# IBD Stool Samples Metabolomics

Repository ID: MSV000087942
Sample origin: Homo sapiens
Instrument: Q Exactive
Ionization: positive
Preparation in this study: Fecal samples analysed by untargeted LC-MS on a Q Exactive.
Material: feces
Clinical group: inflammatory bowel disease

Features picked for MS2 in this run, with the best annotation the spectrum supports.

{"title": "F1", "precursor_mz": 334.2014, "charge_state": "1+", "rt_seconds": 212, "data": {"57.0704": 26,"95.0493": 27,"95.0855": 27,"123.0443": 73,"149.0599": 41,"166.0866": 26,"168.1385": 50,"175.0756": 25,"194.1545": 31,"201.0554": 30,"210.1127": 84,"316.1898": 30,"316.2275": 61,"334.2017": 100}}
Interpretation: The ion is C19H28NO4+. Confidence 0.99.
Peak formulas, by exact mass: 57.0704: C4H9+ | 95.0493: C6H7O+ | 95.0855: C7H11+ | 123.0443: C7H7O2+ | 149.0599: C9H9O2+ (loss of C10H19NO2) | 166.0866: C9H12NO2+ (loss of C10H16O2) | 168.1385: C10H18NO+ (loss of C9H10O3) | 175.0756: C11H11O2+ (loss of C8H17NO2) | 194.1545: C12H20NO+ (loss of C7H8O3) | 210.1127: C11H16NO3+ (loss of C8H12O) | 334.2017: C19H28NO4+ precursor

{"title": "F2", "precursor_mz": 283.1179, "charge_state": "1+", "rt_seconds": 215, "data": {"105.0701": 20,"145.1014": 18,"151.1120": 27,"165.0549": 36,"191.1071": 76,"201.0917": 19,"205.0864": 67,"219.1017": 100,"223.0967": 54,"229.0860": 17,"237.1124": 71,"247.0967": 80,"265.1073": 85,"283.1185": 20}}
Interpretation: Likely formula C14H18O6 ([M+H]+, ion C14H19O6+). Confidence 0.94.
Peak formulas, by exact mass: 105.0701: C8H9+ (loss of C6H10O6) | 145.1014: C11H13+ (loss of C3H6O6) | 151.1120: C10H15O+ (loss of C4H4O5) | 165.0549: C9H9O3+ (loss of C5H10O3) | 191.1071: C12H15O2+ (loss of C2H4O4) | 201.0917: C13H13O2+ (loss of CH6O4) | 205.0864: C12H13O3+ (loss of C2H6O3) | 219.1017: C13H15O3+ (loss of CH2O2 + H2O) | 223.0967: C12H15O4+ (loss of C2H4O2) | 229.0860: C14H13O3+ (loss of 3 H2O) | 237.1124: C13H17O4+ (loss of CH2O2) | 247.0967: C14H15O4+ (loss of 2 H2O) | 265.1073: C14H17O5+ (loss of H2O) | 283.1185: C14H19O6+ precursor

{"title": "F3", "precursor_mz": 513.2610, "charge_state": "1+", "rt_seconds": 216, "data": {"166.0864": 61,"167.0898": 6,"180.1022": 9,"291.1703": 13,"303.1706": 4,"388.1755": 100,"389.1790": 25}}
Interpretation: Not annotated.

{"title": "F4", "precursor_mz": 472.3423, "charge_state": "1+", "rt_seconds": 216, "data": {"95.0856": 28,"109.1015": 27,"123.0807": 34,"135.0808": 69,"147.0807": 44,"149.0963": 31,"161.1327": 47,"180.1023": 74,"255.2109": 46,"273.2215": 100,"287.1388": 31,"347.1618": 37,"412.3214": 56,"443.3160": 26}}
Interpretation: The ion is C29H46NO4+. Confidence 0.95.
Peak formulas, by exact mass: 95.0856: C7H11+ | 109.1015: C8H13+ | 123.0807: C8H11O+ | 135.0808: C9H11O+ | 147.0807: C10H11O+ | 149.0963: C10H13O+ | 161.1327: C12H17+ | 180.1023: C10H14NO2+ | 255.2109: C19H27+ | 273.2215: C19H29O+ (loss of C10H17NO3) | 412.3214: C27H42NO2+ (loss of C2H4O2) | 443.3160: C28H43O4+ (loss of CH3N)

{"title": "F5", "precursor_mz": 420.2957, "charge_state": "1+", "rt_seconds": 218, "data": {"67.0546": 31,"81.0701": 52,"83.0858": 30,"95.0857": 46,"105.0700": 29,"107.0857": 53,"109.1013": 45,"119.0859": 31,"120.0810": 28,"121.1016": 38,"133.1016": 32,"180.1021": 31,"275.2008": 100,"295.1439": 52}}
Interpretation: The ion is C21H42NO7+. Confidence 0.90.
Peak formulas, by exact mass: 67.0546: C5H7+ | 81.0701: C6H9+ | 83.0858: C6H11+ | 95.0857: C7H11+ | 105.0700: C8H9+ | 107.0857: C8H11+ | 109.1013: C8H13+ | 119.0859: C9H11+ | 121.1016: C9H13+ | 133.1016: C10H13+ | 180.1021: C10H14NO2+ | 275.2008: C18H27O2+ (loss of C3H15NO5)

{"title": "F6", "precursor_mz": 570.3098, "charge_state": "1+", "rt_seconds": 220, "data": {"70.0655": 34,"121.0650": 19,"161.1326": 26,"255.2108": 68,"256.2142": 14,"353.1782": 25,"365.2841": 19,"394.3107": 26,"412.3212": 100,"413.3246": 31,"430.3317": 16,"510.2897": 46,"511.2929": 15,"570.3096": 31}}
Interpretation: Likely formula C29H47NO8S ([M+H]+, ion C29H48NO8S+). Class: Steroids and steroid derivatives. Confidence 0.92.
Peak formulas, by exact mass: 70.0655: C4H8N+ | 121.0650: C8H9O+ | 161.1326: C12H17+ | 255.2108: C19H27+ | 353.1782: C19H29O4S+ | 365.2841: C26H37O+ | 394.3107: C27H40NO+ (loss of C2H8O7S) | 412.3212: C27H42NO2+ (loss of C2H6O6S) | 430.3317: C27H44NO3+ (loss of C2H4O5S) | 510.2897: C27H44NO6S+ (loss of C2H4O2) | 570.3096: C29H48NO8S+ precursor

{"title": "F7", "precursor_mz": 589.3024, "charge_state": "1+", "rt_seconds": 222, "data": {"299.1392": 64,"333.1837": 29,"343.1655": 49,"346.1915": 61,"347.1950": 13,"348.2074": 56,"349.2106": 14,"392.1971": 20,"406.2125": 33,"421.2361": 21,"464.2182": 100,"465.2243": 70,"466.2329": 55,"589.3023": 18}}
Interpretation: Likely formula C33H40N4O6 ([M+H]+, ion C33H41N4O6+). Confidence 0.97.
Peak formulas, by exact mass: 299.1392: C17H19N2O3+ | 333.1837: C21H23N3O+• | 343.1655: C19H23N2O4+ | 346.1915: C22H24N3O+ | 348.2074: C22H26N3O+ | 392.1971: C23H26N3O3+ (loss of C10H15NO3) | 406.2125: C24H28N3O3+ (loss of C9H13NO3) | 421.2361: C25H31N3O3+• | 464.2182: C26H30N3O5+ (loss of C7H11NO) | 466.2329: C26H32N3O5+ (loss of C7H9NO) | 589.3023: C33H41N4O6+ precursor

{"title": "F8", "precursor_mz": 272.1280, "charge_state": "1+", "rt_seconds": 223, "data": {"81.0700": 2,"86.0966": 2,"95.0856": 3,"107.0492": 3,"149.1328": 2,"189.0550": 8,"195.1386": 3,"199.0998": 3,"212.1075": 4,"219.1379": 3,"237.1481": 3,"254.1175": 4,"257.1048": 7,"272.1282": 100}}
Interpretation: The ion is C16H18NO3+. Confidence 0.97.
Peak formulas, by exact mass: 81.0700: C6H9+ (loss of C10H9NO3) | 86.0966: C5H12N+ (loss of C11H6O3) | 95.0856: C7H11+ (loss of C9H7NO3) | 107.0492: C7H7O+ (loss of C9H11NO2) | 189.0550: C11H9O3+ (loss of C5H9N) | 199.0998: C13H13NO+• | 212.1075: C14H14NO+ (loss of C2H4O2) | 254.1175: C16H16NO2+ (loss of H2O) | 257.1048: C15H15NO3+• | 272.1282: C16H18NO3+ precursor

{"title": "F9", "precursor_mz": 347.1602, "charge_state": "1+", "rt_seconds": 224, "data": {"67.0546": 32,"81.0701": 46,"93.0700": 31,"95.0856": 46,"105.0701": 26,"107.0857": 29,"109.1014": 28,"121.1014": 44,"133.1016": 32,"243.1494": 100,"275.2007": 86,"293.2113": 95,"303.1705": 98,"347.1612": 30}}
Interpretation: Likely formula C18H22N2O5 ([M+H]+, ion C18H23N2O5+). Confidence 0.91.
Peak formulas, by exact mass: 67.0546: C5H7+ | 81.0701: C6H9+ | 93.0700: C7H9+ | 95.0856: C7H11+ | 105.0701: C8H9+ | 107.0857: C8H11+ | 109.1014: C8H13+ | 121.1014: C9H13+ | 133.1016: C10H13+ | 243.1494: C15H19N2O+ (loss of C3H4O4) | 303.1705: C17H23N2O3+ (loss of CO2) | 347.1612: C18H23N2O5+ precursor

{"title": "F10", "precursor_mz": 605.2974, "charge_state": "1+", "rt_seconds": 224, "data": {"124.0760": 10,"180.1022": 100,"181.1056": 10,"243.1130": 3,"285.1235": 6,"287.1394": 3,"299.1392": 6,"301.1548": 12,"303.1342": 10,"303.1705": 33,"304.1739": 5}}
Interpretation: The ion is C33H41N4O7+. Class: Tetrapyrroles and derivatives. Confidence 0.90.
Peak formulas, by exact mass: 124.0760: C7H10NO+ | 180.1022: C10H14NO2+ | 285.1235: C16H17N2O3+ | 299.1392: C17H19N2O3+ | 301.1548: C17H21N2O3+ | 303.1342: C16H19N2O4+ | 303.1705: C17H23N2O3+

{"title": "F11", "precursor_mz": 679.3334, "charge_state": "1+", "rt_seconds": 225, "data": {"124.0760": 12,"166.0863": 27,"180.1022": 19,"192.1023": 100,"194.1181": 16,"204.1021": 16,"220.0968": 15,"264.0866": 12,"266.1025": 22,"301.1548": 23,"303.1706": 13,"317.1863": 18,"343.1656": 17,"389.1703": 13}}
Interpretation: No confident match or formula.

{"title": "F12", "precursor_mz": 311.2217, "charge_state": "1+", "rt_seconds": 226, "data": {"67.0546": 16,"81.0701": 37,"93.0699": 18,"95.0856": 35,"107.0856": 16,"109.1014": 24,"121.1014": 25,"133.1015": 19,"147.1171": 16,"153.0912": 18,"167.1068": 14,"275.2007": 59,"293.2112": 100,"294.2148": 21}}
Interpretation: The ion is C18H31O4+. Confidence 1.00.
Peak formulas, by exact mass: 67.0546: C5H7+ | 81.0701: C6H9+ | 93.0699: C7H9+ | 95.0856: C7H11+ | 107.0856: C8H11+ | 109.1014: C8H13+ | 121.1014: C9H13+ (loss of C9H18O4) | 133.1015: C10H13+ (loss of C8H18O4) | 147.1171: C11H15+ (loss of C7H16O4) | 153.0912: C9H13O2+ (loss of C9H18O2) | 167.1068: C10H15O2+ (loss of C8H16O2) | 275.2007: C18H27O2+ (loss of 2 H2O) | 293.2112: C18H29O3+ (loss of H2O)
